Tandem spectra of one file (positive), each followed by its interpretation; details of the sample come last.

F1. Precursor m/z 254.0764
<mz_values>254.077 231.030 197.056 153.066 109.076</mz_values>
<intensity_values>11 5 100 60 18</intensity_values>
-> Tentative composition C10H12N3O5+. RT = 2.8 min.
Fragment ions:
109.076: C6H9N2+
153.066: C7H9N2O2+
197.056: C8H9N2O4+ (C2H3NO lost)
254.077: C10H12N3O5+ precursor

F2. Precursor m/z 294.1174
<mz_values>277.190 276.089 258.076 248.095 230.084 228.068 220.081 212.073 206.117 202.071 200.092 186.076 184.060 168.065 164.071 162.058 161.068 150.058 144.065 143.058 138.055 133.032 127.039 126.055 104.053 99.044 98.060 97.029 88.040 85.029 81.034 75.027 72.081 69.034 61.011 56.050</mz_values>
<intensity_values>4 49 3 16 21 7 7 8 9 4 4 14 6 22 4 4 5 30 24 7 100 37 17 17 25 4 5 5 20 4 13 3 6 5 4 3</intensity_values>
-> C11H20NO8+; most likely C11H19NO8 as [M+H]+. No structure assigned. This ion alone may not settle the call. RT = 2.8 min.
Fragment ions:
69.034: C4H5O+
72.081: C4H10N+
81.034: C5H5O+
88.040: C3H6NO2+
97.029: C5H5O2+
98.060: C5H8NO+
99.044: C5H7O2+
126.055: C6H8NO2+
127.039: C6H7O3+
138.055: C7H8NO2+
144.065: C6H10NO3+
164.071: C9H10NO2+
168.065: C8H10NO3+
184.060: C8H10NO4+
186.076: C8H12NO4+
202.071: C8H12NO5+ (C3H8O3 lost)
220.081: C8H14NO6+ (C3H6O2 lost)

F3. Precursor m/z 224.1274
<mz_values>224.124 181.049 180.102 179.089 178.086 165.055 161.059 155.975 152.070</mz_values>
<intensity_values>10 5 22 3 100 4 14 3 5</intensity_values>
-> Composition C12H18NO3+; not identified further. RT = 2.9 min.
Fragment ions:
152.070: C8H10NO2+ (C4H8O lost)
161.059: C10H9O2+ (C2H9NO lost)
165.055: C9H9O3+ (C3H9N lost)
178.086: C10H12NO2+ (C2H6O lost)
180.102: C10H14NO2+ (C2H4O lost)

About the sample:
Sample origin: Mus musculus
Run details: treatment: high-fat diet
Project: The effect of Hyperoside in High-fat Fed mus on Metabolism
Keywords: hyperin, intestinal flora, transcriptomics, metabolomics
Accession: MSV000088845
